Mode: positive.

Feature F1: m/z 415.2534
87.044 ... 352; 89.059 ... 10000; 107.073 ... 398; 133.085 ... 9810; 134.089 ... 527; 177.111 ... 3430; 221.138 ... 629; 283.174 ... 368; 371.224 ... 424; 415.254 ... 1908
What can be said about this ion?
Putatively Nonaethylene glycol (C18H38O10, [M+H]+): OCCOCCOCCOCCOCCOCCOCCOCCOCCO. (Organic oxygen compounds / Organooxygen compounds). tR 0.6 min.

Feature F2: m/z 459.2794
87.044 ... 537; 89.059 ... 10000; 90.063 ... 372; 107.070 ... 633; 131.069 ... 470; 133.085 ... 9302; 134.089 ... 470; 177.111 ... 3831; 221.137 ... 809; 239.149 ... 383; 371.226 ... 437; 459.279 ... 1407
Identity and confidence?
decaethylene glycol, C20H42O11, [M+H]+, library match (level 2). SMILES OCCOCCOCCOCCOCCOCCOCCOCCOCCOCCO. (Organooxygen compounds). tR 0.6 min.

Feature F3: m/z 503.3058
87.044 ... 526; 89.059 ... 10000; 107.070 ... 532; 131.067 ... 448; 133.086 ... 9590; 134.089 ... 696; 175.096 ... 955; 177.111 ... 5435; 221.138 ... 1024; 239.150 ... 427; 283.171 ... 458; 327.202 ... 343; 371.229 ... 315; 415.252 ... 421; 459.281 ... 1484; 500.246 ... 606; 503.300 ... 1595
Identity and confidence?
C22H46O12, seen as [M+H]+. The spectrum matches undecaethylene glycol, OCCOCCOCCOCCOCCOCCOCCOCCOCCOCCOCCO (MSI level 2). Belongs to Organooxygen compounds. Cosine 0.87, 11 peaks. tR 0.6 min.

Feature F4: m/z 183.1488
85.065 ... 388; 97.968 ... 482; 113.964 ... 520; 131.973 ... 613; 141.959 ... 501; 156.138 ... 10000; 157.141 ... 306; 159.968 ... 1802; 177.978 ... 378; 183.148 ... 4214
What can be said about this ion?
Likely formula C10H18N2O ([M+H]+, ion C10H19N2O+). tR 1.2 min.

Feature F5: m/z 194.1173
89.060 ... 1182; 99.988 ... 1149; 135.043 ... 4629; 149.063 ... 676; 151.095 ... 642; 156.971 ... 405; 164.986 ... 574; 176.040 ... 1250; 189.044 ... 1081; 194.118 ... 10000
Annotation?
Ion formula C11H16NO2+; adduct and structure open. tR 2.1 min.

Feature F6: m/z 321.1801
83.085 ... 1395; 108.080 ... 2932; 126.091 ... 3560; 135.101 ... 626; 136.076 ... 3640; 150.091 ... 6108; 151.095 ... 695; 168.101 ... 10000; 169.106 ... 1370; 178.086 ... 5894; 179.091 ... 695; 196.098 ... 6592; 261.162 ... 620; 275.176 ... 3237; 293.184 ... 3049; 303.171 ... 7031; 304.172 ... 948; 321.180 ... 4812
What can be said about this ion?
Likely formula C17H24N2O4 ([M+H]+, ion C17H25N2O4+). tR 2.6 min.

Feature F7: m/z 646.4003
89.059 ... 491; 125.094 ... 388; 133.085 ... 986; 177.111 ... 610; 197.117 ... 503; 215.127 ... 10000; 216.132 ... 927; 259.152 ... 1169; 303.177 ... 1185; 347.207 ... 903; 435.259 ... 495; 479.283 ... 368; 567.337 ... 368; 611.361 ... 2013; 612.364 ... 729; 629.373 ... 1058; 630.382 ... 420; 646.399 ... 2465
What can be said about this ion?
Likely formula C29H56O14 ([M+NH4]+, ion C29H60NO14+). tR 2.7 min.
Ranked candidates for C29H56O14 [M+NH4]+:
  O=C(O)CCCCCCCC(=O)OCCOCCOCCOCCOCCOCCOCCOCCOCCOCCO (in silico) 0.18
  other 0.82

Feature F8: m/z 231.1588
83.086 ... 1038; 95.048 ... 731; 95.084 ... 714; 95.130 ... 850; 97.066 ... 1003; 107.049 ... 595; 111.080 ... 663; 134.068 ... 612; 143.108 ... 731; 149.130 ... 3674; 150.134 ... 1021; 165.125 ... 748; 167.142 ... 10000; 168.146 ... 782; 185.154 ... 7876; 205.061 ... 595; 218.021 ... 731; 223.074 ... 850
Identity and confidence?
Likely formula C12H22O4 ([M+H]+, ion C12H23O4+). tR 3.0 min.

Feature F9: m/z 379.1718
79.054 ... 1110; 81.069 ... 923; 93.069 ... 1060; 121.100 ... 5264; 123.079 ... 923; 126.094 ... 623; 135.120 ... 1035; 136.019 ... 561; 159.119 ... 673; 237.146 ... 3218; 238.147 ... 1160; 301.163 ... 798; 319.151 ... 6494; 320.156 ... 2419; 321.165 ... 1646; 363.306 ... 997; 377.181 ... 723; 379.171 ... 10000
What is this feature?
Peaks explained: 319.151 C16H24NaO5+, 121.100 C9H13+. Likely formula C18H28O7 ([M+Na]+, ion C18H28NaO7+). Likely class: Carboxylic acids and derivatives. tR 3.0 min.

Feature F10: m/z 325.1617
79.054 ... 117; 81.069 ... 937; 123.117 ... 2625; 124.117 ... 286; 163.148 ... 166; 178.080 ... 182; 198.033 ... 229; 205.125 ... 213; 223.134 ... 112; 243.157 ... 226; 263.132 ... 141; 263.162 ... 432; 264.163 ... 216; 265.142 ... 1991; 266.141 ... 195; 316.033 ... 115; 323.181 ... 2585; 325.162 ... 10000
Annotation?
Assigned ions: 265.142 C15H21O4+, 243.157 C11H24NaO4+, 163.148 C12H19+, 123.117 C9H15+, 81.069 C6H9+, 79.054 C6H7+. Likely formula C15H26O6 ([M+Na]+, ion C15H26NaO6+). tR 3.3 min.
Ranked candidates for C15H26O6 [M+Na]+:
  2,2-bis(acetyloxymethyl)heptyl acetate, CCCCCC(COC(C)=O)(COC(C)=O)COC(C)=O 0.08
  (3,6-diacetyloxy-2,4-dimethylheptyl) acetate, CC(=O)OCC(C)C(OC(C)=O)C(C)CC(C)OC(C)=O 0.08
  other 0.84

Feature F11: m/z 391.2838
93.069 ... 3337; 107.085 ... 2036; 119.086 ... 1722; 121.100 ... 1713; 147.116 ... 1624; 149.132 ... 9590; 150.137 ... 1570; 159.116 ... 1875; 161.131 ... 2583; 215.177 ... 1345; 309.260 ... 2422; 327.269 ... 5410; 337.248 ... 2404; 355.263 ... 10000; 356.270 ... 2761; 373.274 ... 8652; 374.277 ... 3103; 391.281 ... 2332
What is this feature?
Likely formula C24H38O4 ([M+H]+, ion C24H39O4+). Likely class: Steroids and steroid derivatives. tR 3.4 min.
Ranked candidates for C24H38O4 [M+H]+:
  12-Ketolithocholic acid, CC(CCC(=O)O)C1CCC2C3CCC4CC(O)CCC4(C)C3CC(=O)C12C 0.20
  3beta-Hydroxy-11-oxo-5beta-cholan-24-oic Acid, CC(CCC(=O)O)C1CCC2C3CCC4CC(O)CCC4(C)C3C(=O)CC12C 0.06
  3a,7k-chenodeoxy-cholic-acid, CC(CCC(=O)O)C1CCC2C3C(=O)CC4CC(O)CCC4(C)C3CCC12C 0.06
  7beta-Hydroxy-12-oxo-5beta-cholan-24-oic Acid, CC(CCC(=O)O)C1CCC2C3C(O)CC4CCCCC4(C)C3CC(=O)C12C 0.03
  other 0.65

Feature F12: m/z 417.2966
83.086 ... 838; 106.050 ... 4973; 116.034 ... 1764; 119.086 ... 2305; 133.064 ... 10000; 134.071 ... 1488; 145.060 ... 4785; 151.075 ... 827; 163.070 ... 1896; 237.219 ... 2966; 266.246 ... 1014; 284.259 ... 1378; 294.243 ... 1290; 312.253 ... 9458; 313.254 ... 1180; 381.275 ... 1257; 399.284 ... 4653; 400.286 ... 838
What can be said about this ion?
Fragments: 399.284 C21H39N2O5+, 312.253 C18H34NO3+, 145.060 C5H9N2O3+, 133.064 C9H9O+, 119.086 C9H11+, 106.050 C3H8NO3+. Likely formula C21H40N2O6 ([M+H]+, ion C21H41N2O6+). tR 4.0 min.
Ranked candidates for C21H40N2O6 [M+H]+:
  CCCCCCCCCCCCCC(O)CC(=O)NCC(=O)NC(CO)C(=O)O (in silico) 0.13
  CC(C)CCCCCCCCCCC(O)CC(=O)NCC(=O)NC(CO)C(=O)O (in silico) 0.05
  other 0.82

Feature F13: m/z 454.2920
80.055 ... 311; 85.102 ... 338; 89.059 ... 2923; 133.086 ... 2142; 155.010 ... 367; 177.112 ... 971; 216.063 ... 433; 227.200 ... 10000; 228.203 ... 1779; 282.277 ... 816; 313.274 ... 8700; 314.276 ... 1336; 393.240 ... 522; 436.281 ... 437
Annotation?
Assigned ions: 227.200 C14H27O2+, 89.059 C4H9O2+. Lipid: LPE 16:0 (C21H44NO7P, [M+H]+). The spectrum gives chain length, not branching or attachment site. tR 4.1 min.

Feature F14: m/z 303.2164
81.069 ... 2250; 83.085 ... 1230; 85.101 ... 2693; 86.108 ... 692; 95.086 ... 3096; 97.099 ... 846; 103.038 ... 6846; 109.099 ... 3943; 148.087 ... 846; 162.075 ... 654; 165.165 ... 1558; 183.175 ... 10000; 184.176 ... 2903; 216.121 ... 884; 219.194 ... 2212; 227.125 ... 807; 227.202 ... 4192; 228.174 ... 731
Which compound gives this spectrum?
Likely formula C16H30O5 ([M+H]+, ion C16H31O5+). Likely class: Fatty Acyls. tR 4.6 min.
Ranked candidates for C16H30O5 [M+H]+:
  2-(2-dodecanoyloxyethoxy)acetic acid, CCCCCCCCCCCC(=O)OCCOCC(=O)O 0.18
  other 0.82

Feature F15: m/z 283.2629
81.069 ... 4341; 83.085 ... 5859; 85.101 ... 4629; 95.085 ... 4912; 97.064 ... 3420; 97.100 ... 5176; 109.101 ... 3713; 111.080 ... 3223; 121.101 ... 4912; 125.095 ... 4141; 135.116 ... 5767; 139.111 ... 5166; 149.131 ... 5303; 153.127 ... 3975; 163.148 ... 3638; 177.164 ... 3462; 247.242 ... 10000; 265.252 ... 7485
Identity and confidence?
Fragment formulas: 265.252 C18H33O+, 247.242 C18H31+, 149.131 C11H17+, 135.116 C10H15+, 97.100 C7H13+, 83.085 C6H11+. Ion formula C18H35O2+; adduct and structure open. Possibly formed in the source. tR 4.9 min.

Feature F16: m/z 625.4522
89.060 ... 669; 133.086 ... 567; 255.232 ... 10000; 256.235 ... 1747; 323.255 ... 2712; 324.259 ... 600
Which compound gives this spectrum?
Main product ions: 255.232 C16H31O2+, 133.086 C6H13O3+, 89.060 C4H9O2+. Ion formula C32H65O11+; adduct and structure open. Likely class: Fatty Acyls. tR 4.9 min.

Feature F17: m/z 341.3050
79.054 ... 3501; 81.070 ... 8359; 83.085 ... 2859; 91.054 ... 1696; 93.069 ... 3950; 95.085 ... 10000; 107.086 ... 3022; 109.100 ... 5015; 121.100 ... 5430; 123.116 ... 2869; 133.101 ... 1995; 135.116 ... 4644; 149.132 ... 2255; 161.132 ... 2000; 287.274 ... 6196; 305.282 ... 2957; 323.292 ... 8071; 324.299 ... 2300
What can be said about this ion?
Main product ions: 121.100 C9H13+, 95.085 C7H11+, 81.070 C6H9+. Likely formula C21H40O3 ([M+H]+, ion C21H41O3+). tR 5.0 min.
Ranked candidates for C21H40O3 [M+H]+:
  henicosa-12,15-diene-1,2,4-triol, CCCCCC=CCC=CCCCCCCCC(O)CC(O)CO 0.27
  henicosa-12,15-diene-1,2,3-triol, CCCCCC=CCC=CCCCCCCCCC(O)C(O)CO 0.05
  other 0.68

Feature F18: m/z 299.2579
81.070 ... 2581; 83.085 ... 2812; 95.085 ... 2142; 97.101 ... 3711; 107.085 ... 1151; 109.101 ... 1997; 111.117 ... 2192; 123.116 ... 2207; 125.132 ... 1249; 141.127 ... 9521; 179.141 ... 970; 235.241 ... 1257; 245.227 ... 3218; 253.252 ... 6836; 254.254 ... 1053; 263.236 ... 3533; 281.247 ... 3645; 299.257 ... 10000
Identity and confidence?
Ion formula C18H35O3+; adduct and structure open. Likely class: Fatty Acyls. tR 5.1 min.

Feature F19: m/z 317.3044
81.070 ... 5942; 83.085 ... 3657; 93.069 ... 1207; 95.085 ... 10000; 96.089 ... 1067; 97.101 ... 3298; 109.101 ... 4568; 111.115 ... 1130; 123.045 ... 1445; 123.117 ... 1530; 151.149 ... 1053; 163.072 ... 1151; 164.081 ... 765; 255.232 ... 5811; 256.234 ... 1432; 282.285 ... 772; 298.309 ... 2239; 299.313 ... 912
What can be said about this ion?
Likely formula C19H40O3 ([M+H]+, ion C19H41O3+). Likely class: Fatty Acyls. tR 5.4 min.

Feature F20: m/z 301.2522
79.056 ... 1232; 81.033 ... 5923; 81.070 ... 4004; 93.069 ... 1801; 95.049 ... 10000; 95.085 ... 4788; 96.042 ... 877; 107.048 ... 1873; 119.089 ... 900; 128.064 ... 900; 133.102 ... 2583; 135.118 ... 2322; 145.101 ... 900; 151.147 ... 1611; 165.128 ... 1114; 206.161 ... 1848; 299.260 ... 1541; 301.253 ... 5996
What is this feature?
Fragments: 95.085 C7H11+, 95.049 C6H7O+, 81.070 C6H9+, 81.033 C5H5O+. Ion formula C21H33O+; adduct and structure open. tR 5.5 min.
Ranked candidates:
  Allylestrenol, C=CCC1(O)CCC2C3CCC4=CCCCC4C3CCC21C as [M+H]+ 0.25
  Pregnanetriol, CC(O)C1(O)CCC2C3CCC4CC(O)CCC4(C)C3CCC21C as [M+H-2H2O]+ 0.06
  2-[(1E,8Z,11Z)-heptadeca-1,8,11-trienyl]furan, CCCCCC=CCC=CCCCCCC=Cc1ccco1 as [M+H]+ 0.03
  other 0.66

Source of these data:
Species: Homo sapiens
Acquired on: maXis
Treatment: diet with more than 30 types of plants
Method: maXis QTOF LC-MS
Title: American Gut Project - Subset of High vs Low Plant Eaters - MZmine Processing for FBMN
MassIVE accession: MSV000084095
